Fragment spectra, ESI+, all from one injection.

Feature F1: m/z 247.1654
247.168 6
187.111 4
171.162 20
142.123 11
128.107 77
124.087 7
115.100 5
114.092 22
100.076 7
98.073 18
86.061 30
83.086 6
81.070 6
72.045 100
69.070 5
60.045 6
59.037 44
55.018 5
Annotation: C11H23N2O4+; most likely C11H22N2O4 as [M+H]+. No structure assigned. (p = 0.98). tR 511 s.
Peaks:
247.168 = C11H23N2O4+ (precursor)
142.123 = C8H16NO+
128.107 = C7H14NO+
114.092 = C6H12NO+
100.076 = C5H10NO+
86.061 = C4H8NO+
83.086 = C6H11+
81.070 = C6H9+
72.045 = C3H6NO+
69.070 = C5H9+
60.045 = C2H6NO+
55.018 = C3H3O+
Ranked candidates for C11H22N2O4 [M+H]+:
NC(=O)CCCCCCCCCCO[N+](=O)[O-] (in silico) 0.10
something else 0.90

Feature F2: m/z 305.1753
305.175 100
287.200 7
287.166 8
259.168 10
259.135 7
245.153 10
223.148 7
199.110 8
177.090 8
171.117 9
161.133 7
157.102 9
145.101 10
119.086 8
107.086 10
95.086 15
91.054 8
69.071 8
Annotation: Best structure, with high confidence: C=C1CCC(C2CC(=O)OC2=O)C(=O)CCC2C1CC2(C)C (C18H24O4, [M+H]+). (p = 0.96). tR 516 s.
Peaks:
305.175 = C18H25O4+ (precursor)
259.135 = C16H19O3+ (loss of C2H6O)
171.117 = C13H15+
161.133 = C12H17+
157.102 = C12H13+
145.101 = C11H13+
119.086 = C9H11+
107.086 = C8H11+
95.086 = C7H11+
91.054 = C7H7+
69.071 = C5H9+
Ranked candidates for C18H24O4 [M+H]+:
C=C1CCC(C2CC(=O)OC2=O)C(=O)CCC2C1CC2(C)C 0.96
something else 0.04

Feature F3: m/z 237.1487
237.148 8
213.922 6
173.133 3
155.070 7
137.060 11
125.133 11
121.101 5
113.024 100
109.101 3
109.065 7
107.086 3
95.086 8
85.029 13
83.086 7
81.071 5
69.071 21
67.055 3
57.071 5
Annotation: Composition C14H21O3+; not identified further. (p = 0.99). tR 520 s.
Peaks:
237.148 = C14H21O3+ (precursor)
155.070 = C8H11O3+ (loss of C6H10)
137.060 = C8H9O2+
125.133 = C9H17+
121.101 = C9H13+
113.024 = C5H5O3+
109.065 = C7H9O+
95.086 = C7H11+
85.029 = C4H5O2+
83.086 = C6H11+
81.071 = C6H9+
69.071 = C5H9+
57.071 = C4H9+

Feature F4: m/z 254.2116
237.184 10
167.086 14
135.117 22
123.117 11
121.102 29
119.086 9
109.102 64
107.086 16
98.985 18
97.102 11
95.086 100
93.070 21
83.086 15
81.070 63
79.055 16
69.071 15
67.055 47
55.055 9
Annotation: Composition C15H28NO2+; not identified further. (p = 1.00). tR 521 s.
Peaks:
135.117 = C10H15+
123.117 = C9H15+
121.102 = C9H13+
119.086 = C9H11+
109.102 = C8H13+
107.086 = C8H11+
97.102 = C7H13+
95.086 = C7H11+
93.070 = C7H9+
83.086 = C6H11+
81.070 = C6H9+
79.055 = C6H7+
69.071 = C5H9+
67.055 = C5H7+
55.055 = C4H7+

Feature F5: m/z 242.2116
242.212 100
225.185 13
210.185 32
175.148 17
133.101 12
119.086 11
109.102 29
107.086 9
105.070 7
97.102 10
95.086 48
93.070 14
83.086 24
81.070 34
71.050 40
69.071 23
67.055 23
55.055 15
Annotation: Composition C14H28NO2+; not identified further. (p = 1.00). tR 522 s.
Peaks:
242.212 = C14H28NO2+ (precursor)
225.185 = C14H25O2+ (loss of NH3)
210.185 = C13H24NO+ (loss of CH4O)
175.148 = C13H19+ (loss of CH9NO2)
133.101 = C10H13+
119.086 = C9H11+
109.102 = C8H13+
107.086 = C8H11+
105.070 = C8H9+
97.102 = C7H13+
95.086 = C7H11+
93.070 = C7H9+
83.086 = C6H11+
81.070 = C6H9+
71.050 = C4H7O+
69.071 = C5H9+
67.055 = C5H7+
55.055 = C4H7+

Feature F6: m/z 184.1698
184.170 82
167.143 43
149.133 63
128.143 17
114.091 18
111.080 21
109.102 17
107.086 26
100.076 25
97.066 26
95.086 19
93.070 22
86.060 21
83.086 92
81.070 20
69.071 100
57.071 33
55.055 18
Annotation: Composition C11H22NO+; not identified further. (p = 0.99). tR 525 s.
Peaks:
184.170 = C11H22NO+ (precursor)
167.143 = C11H19O+ (loss of NH3)
149.133 = C11H17+ (loss of H2O + NH3)
128.143 = C8H18N+ (loss of C3H4O)
114.091 = C6H12NO+ (loss of C5H10)
111.080 = C7H11O+ (loss of C4H11N)
109.102 = C8H13+ (loss of C3H9NO)
107.086 = C8H11+ (loss of C3H11NO)
100.076 = C5H10NO+ (loss of C6H12)
97.066 = C6H9O+ (loss of C5H13N)
95.086 = C7H11+ (loss of C4H11NO)
93.070 = C7H9+ (loss of C4H13NO)
86.060 = C4H8NO+ (loss of C7H14)
83.086 = C6H11+
81.070 = C6H9+
69.071 = C5H9+
57.071 = C4H9+
55.055 = C4H7+

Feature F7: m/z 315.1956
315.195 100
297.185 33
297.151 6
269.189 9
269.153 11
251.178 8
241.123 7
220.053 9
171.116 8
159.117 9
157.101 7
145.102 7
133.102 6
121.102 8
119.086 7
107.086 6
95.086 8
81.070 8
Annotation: Composition C20H27O3+; not identified further. (p = 1.00). tR 530 s.
Peaks:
315.195 = C20H27O3+ (precursor)
297.185 = C20H25O2+ (loss of H2O)
241.123 = C16H17O2+ (loss of C4H10O)
171.116 = C13H15+
159.117 = C12H15+
157.101 = C12H13+
145.102 = C11H13+
133.102 = C10H13+
121.102 = C9H13+
119.086 = C9H11+
107.086 = C8H11+
95.086 = C7H11+
81.070 = C6H9+

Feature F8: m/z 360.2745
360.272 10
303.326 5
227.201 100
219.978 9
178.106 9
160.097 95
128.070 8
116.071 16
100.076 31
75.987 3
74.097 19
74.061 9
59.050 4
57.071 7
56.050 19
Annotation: C19H38NO5+; most likely C19H37NO5 as [M+H]+. No structure assigned. (p = 0.96). tR 533 s.
Peaks:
360.272 = C19H38NO5+ (precursor)
227.201 = C14H27O2+
160.097 = C7H14NO3+
128.070 = C6H10NO2+
116.071 = C5H10NO2+
100.076 = C5H10NO+
74.097 = C4H12N+
74.061 = C3H8NO+
57.071 = C4H9+
56.050 = C3H6N+

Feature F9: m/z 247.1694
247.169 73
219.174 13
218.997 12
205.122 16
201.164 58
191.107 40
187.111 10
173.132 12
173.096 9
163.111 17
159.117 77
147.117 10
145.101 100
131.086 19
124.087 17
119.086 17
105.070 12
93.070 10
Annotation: Composition C16H23O2+; not identified further. (p = 1.00). tR 535 s.
Peaks:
247.169 = C16H23O2+ (precursor)
219.174 = C15H23O+ (loss of CO)
201.164 = C15H21+ (loss of CH2O2)
191.107 = C12H15O2+ (loss of C4H8)
173.096 = C12H13O+ (loss of C4H10O)
163.111 = C11H15O+ (loss of C5H8O)
159.117 = C12H15+ (loss of C4H8O2)
147.117 = C11H15+
145.101 = C11H13+
131.086 = C10H11+
119.086 = C9H11+
105.070 = C8H9+
93.070 = C7H9+

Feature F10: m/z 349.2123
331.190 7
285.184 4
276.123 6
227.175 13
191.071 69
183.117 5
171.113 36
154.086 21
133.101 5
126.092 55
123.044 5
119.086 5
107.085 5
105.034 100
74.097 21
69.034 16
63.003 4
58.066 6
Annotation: C19H29N2O4+; most likely C19H28N2O4 as [M+H]+. No structure assigned. (p = 0.95). tR 535 s.
Peaks:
227.175 = C12H23N2O2+
191.071 = C11H11O3+
183.117 = C14H15+
171.113 = C8H15N2O2+
154.086 = C8H12NO2+
133.101 = C10H13+
126.092 = C7H12NO+
123.044 = C7H7O2+
119.086 = C9H11+
107.085 = C8H11+
105.034 = C7H5O+
74.097 = C4H12N+
69.034 = C4H5O+
58.066 = C3H8N+

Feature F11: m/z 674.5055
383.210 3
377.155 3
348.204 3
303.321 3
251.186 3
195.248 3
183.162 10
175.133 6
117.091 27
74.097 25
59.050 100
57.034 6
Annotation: Composition C33H72NO12+; not identified further. Likely class: Organooxygen compounds. (p = 0.97). tR 537 s.
Peaks:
175.133 = C9H19O3+
117.091 = C6H13O2+
59.050 = C3H7O+
57.034 = C3H5O+

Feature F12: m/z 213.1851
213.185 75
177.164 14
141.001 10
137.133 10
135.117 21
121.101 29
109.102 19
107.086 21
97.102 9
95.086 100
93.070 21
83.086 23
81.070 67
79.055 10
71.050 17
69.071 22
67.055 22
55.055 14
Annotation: C13H25O2+; most likely C13H24O2 as [M+H]+. No structure assigned. (p = 0.91). tR 539 s.
Peaks:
213.185 = C13H25O2+ (precursor)
177.164 = C13H21+ (loss of 2 H2O)
137.133 = C10H17+ (loss of C3H8O2)
135.117 = C10H15+ (loss of C3H10O2)
109.102 = C8H13+
107.086 = C8H11+
97.102 = C7H13+
95.086 = C7H11+
93.070 = C7H9+
83.086 = C6H11+
81.070 = C6H9+
79.055 = C6H7+
71.050 = C4H7O+
69.071 = C5H9+
67.055 = C5H7+
55.055 = C4H7+

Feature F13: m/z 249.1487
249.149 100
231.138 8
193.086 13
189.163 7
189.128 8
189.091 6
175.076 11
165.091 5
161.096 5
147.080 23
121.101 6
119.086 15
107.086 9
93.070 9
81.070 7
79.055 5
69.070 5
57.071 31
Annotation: Composition C15H21O3+; not identified further. (p = 1.00). tR 541 s.
Peaks:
249.149 = C15H21O3+ (precursor)
231.138 = C15H19O2+ (loss of H2O)
193.086 = C11H13O3+ (loss of C4H8)
189.128 = C13H17O+ (loss of C2H4O2)
189.091 = C12H13O2+ (loss of C3H8O)
175.076 = C11H11O2+ (loss of C4H10O)
165.091 = C10H13O2+ (loss of C5H8O)
161.096 = C11H13O+ (loss of C4H8O2)
147.080 = C10H11O+
121.101 = C9H13+
119.086 = C9H11+
107.086 = C8H11+
93.070 = C7H9+
81.070 = C6H9+
79.055 = C6H7+
69.070 = C5H9+
57.071 = C4H9+

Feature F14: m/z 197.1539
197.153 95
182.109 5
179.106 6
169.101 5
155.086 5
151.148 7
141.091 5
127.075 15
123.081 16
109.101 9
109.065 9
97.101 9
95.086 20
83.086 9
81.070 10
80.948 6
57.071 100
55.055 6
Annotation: C12H21O2+; most likely C12H20O2 as [M+H]+. No structure assigned. (p = 0.95). tR 544 s.
Peaks:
197.153 = C12H21O2+ (precursor)
151.148 = C11H19+ (loss of CH2O2)
141.091 = C8H13O2+ (loss of C4H8)
127.075 = C7H11O2+ (loss of C5H10)
123.081 = C8H11O+ (loss of C4H10O)
109.101 = C8H13+ (loss of C4H8O2)
109.065 = C7H9O+ (loss of C5H12O)
97.101 = C7H13+
95.086 = C7H11+
83.086 = C6H11+
81.070 = C6H9+
57.071 = C4H9+
55.055 = C4H7+

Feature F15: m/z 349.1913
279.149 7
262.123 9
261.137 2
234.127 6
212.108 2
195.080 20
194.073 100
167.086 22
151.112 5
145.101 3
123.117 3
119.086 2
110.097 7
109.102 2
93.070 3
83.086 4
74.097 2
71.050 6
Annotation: Composition C22H25N2O2+; not identified further. (p = 0.98). tR 544 s.
Peaks:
262.123 = C18H16NO+ (loss of C4H9NO)
195.080 = C14H11O+
194.073 = C14H10O+•
167.086 = C13H11+
151.112 = C10H15O+
110.097 = C7H12N+
71.050 = C4H7O+

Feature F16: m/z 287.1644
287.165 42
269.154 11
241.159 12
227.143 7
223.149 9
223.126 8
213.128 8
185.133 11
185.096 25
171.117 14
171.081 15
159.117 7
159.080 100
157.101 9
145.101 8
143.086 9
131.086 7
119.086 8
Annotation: Composition C18H23O3+; not identified further. (p = 1.00). tR 546 s.
Peaks:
287.165 = C18H23O3+ (precursor)
269.154 = C18H21O2+ (loss of H2O)
241.159 = C17H21O+ (loss of CH2O2)
227.143 = C16H19O+ (loss of C2H4O2)
223.149 = C17H19+ (loss of CH2O2 + H2O)
213.128 = C15H17O+ (loss of C3H6O2)
185.133 = C14H17+
185.096 = C13H13O+
171.117 = C13H15+
171.081 = C12H11O+
159.117 = C12H15+
159.080 = C11H11O+
157.101 = C12H13+
145.101 = C11H13+
143.086 = C11H11+
131.086 = C10H11+
119.086 = C9H11+

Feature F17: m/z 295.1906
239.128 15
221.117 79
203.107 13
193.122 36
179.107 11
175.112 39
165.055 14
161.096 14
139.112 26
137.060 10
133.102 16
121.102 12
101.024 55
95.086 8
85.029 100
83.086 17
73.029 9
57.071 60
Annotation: Composition C17H27O4+; not identified further. (p = 1.00). tR 549 s.
Peaks:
239.128 = C13H19O4+ (loss of C4H8)
221.117 = C13H17O3+ (loss of C4H10O)
193.122 = C12H17O2+
179.107 = C11H15O2+
175.112 = C12H15O+
165.055 = C9H9O3+
161.096 = C11H13O+
139.112 = C9H15O+
137.060 = C8H9O2+
133.102 = C10H13+
121.102 = C9H13+
101.024 = C4H5O3+
95.086 = C7H11+
85.029 = C4H5O2+
83.086 = C6H11+
73.029 = C3H5O2+
57.071 = C4H9+

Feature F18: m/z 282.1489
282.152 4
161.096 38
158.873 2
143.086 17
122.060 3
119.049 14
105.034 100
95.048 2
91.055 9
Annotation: Composition C18H20NO2+; not identified further. (p = 1.00). tR 551 s.
Peaks:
282.152 = C18H20NO2+ (precursor)
161.096 = C11H13O+
143.086 = C11H11+
119.049 = C8H7O+
105.034 = C7H5O+
91.055 = C7H7+

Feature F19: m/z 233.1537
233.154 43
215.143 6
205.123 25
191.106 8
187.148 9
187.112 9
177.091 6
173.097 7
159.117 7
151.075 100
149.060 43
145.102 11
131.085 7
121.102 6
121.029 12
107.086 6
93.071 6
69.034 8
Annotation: Composition C15H21O2+; not identified further. (p = 1.00). tR 552 s.
Peaks:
233.154 = C15H21O2+ (precursor)
205.123 = C13H17O2+ (loss of C2H4)
187.148 = C14H19+ (loss of CH2O2)
187.112 = C13H15O+ (loss of C2H6O)
177.091 = C11H13O2+ (loss of C4H8)
173.097 = C12H13O+ (loss of C3H8O)
159.117 = C12H15+ (loss of C3H6O2)
151.075 = C9H11O2+ (loss of C6H10)
149.060 = C9H9O2+ (loss of C6H12)
145.102 = C11H13+ (loss of C4H8O2)
131.085 = C10H11+
121.102 = C9H13+
121.029 = C7H5O2+
107.086 = C8H11+
93.071 = C7H9+
69.034 = C4H5O+

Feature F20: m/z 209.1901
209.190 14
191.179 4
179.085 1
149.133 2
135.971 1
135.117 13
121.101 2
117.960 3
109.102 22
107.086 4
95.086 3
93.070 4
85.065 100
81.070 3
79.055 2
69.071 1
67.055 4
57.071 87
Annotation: Composition C14H25O+; not identified further. (p = 1.00). tR 552 s.
Peaks:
209.190 = C14H25O+ (precursor)
135.117 = C10H15+ (loss of C4H10O)
109.102 = C8H13+
85.065 = C5H9O+
57.071 = C4H9+
Ranked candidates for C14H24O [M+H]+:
7,11-dimethyldodeca-6,10-dien-5-one, CCCCC(=O)C=C(C)CCC=C(C)C 0.21
2,6,10-trimethylundeca-5,9-dien-4-one, CC(C)=CCCC(C)=CC(=O)CC(C)C 0.03
something else 0.76

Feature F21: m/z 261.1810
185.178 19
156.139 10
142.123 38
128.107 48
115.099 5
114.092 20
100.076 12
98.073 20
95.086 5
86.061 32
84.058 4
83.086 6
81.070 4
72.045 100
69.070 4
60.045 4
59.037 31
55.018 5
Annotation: C12H25N2O4+; most likely C12H24N2O4 as [M+H]+. No structure assigned. (p = 0.90). tR 553 s.
Peaks:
156.139 = C9H18NO+
142.123 = C8H16NO+
128.107 = C7H14NO+
114.092 = C6H12NO+
100.076 = C5H10NO+
95.086 = C7H11+
86.061 = C4H8NO+
83.086 = C6H11+
81.070 = C6H9+
72.045 = C3H6NO+
69.070 = C5H9+
60.045 = C2H6NO+
55.018 = C3H3O+

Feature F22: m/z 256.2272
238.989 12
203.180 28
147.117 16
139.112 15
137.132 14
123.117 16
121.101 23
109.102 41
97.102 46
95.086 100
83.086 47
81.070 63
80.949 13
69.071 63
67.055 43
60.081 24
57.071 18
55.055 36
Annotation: Composition C15H30NO2+; not identified further. (p = 1.00). tR 554 s.
Peaks:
203.180 = C15H23+ (loss of 2 H2O + NH3)
139.112 = C9H15O+
137.132 = C10H17+
123.117 = C9H15+
121.101 = C9H13+
109.102 = C8H13+
97.102 = C7H13+
95.086 = C7H11+
83.086 = C6H11+
81.070 = C6H9+
69.071 = C5H9+
67.055 = C5H7+
57.071 = C4H9+
55.055 = C4H7+

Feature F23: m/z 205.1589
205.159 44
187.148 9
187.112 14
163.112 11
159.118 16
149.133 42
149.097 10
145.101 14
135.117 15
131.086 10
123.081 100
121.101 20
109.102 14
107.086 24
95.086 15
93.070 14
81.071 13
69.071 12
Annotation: Composition C14H21O+; not identified further. (p = 1.00). tR 556 s.
Peaks:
205.159 = C14H21O+ (precursor)
187.148 = C14H19+ (loss of H2O)
163.112 = C11H15O+ (loss of C3H6)
159.118 = C12H15+ (loss of C2H6O)
149.133 = C11H17+ (loss of C3H4O)
149.097 = C10H13O+ (loss of C4H8)
145.101 = C11H13+ (loss of C3H8O)
135.117 = C10H15+ (loss of C4H6O)
131.086 = C10H11+ (loss of C4H10O)
123.081 = C8H11O+ (loss of C6H10)
121.101 = C9H13+ (loss of C5H8O)
109.102 = C8H13+ (loss of C6H8O)
107.086 = C8H11+ (loss of C6H10O)
95.086 = C7H11+
93.070 = C7H9+
81.071 = C6H9+
69.071 = C5H9+

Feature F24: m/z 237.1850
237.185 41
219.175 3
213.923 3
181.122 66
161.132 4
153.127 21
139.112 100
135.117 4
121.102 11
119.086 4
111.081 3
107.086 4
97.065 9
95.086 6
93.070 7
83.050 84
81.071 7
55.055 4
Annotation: Composition C15H25O2+; not identified further. (p = 1.00). tR 556 s.
Peaks:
237.185 = C15H25O2+ (precursor)
181.122 = C11H17O2+ (loss of C4H8)
153.127 = C10H17O+ (loss of C5H8O)
139.112 = C9H15O+ (loss of C6H10O)
121.102 = C9H13+
119.086 = C9H11+
107.086 = C8H11+
97.065 = C6H9O+
95.086 = C7H11+
93.070 = C7H9+
83.050 = C5H7O+
81.071 = C6H9+

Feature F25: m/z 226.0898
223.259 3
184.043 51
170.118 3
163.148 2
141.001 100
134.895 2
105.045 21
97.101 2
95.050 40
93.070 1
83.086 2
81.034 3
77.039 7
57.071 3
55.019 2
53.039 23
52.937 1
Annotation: C11H16NO2S+; most likely C11H15NO2S as [M+H]+. No structure assigned. Likely class: Benzene and substituted derivatives. (p = 0.90). tR 556 s.
Peaks:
184.043 = C8H10NO2S+ (loss of C3H6)
141.001 = C6H5O2S+ (loss of C5H11N)
95.050 = C6H7O+
77.039 = C6H5+
53.039 = C4H5+
Ranked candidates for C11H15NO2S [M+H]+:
N-pent-4-en-2-ylbenzenesulfonamide, C=CCC(C)NS(=O)(=O)c1ccccc1 0.19
something else 0.81

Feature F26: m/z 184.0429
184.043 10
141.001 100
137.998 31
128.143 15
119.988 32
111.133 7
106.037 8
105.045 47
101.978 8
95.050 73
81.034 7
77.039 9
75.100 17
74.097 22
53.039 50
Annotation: Composition C8H10NO2S+; not identified further. Likely class: Benzene and substituted derivatives. (p = 0.99). tR 556 s.
Peaks:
184.043 = C8H10NO2S+ (precursor)
141.001 = C6H5O2S+ (loss of C2H5N)
95.050 = C6H7O+ (loss of C2H3NOS)
81.034 = C5H5O+
77.039 = C6H5+
53.039 = C4H5+

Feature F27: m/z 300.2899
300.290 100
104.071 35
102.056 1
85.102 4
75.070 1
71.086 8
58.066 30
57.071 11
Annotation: Composition C18H38NO2+; not identified further. (p = 1.00). tR 558 s.
Peaks:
300.290 = C18H38NO2+ (precursor)
104.071 = C4H10NO2+
85.102 = C6H13+
71.086 = C5H11+
58.066 = C3H8N+
57.071 = C4H9+
Ranked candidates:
laurcetium, CCCCCCCCCCCC[N+](C)(C)CC(=O)OCC as [M]+ 0.06
carboxymethyl-dimethyl-tetradecylazanium, CCCCCCCCCCCCCC[N+](C)(C)CC(=O)O as [M+H]+ 0.04
something else 0.90

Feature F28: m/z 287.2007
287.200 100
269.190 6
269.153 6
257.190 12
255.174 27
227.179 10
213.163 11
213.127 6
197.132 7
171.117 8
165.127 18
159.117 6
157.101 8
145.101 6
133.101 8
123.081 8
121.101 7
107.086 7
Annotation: Composition C19H27O2+; not identified further. (p = 1.00). tR 558 s.
Peaks:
287.200 = C19H27O2+ (precursor)
257.190 = C18H25O+ (loss of CH2O)
255.174 = C18H23O+ (loss of CH4O)
171.117 = C13H15+
165.127 = C11H17O+
159.117 = C12H15+
157.101 = C12H13+
145.101 = C11H13+
133.101 = C10H13+
123.081 = C8H11O+
121.101 = C9H13+
107.086 = C8H11+

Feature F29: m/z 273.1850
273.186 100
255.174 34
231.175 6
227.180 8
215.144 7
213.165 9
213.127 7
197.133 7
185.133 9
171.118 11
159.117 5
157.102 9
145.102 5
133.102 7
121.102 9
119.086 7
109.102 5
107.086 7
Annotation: Composition C18H25O2+; not identified further. (p = 0.99). tR 559 s.
Peaks:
273.186 = C18H25O2+ (precursor)
255.174 = C18H23O+ (loss of H2O)
231.175 = C16H23O+ (loss of C2H2O)
227.180 = C17H23+ (loss of CH2O2)
215.144 = C15H19O+ (loss of C3H6O)
213.165 = C16H21+ (loss of C2H4O2)
213.127 = C15H17O+ (loss of C3H8O)
197.133 = C15H17+ (loss of C3H8O2)
185.133 = C14H17+ (loss of C4H8O2)
171.118 = C13H15+
159.117 = C12H15+
157.102 = C12H13+
145.102 = C11H13+
133.102 = C10H13+
121.102 = C9H13+
119.086 = C9H11+
109.102 = C8H13+
107.086 = C8H11+

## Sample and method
Source given for the study: environmental samples
Instrument: Q Exactive HF
Study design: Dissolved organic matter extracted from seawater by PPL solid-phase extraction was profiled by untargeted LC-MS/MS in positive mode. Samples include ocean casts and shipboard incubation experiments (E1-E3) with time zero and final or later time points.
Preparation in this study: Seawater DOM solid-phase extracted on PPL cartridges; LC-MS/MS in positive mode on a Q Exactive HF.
Extract: PPL solid-phase extraction
Setting: incubation experiment E1
Material: seawater dissolved organic matter
Method: LC-MS/MS positive mode, Q Exactive HF
Data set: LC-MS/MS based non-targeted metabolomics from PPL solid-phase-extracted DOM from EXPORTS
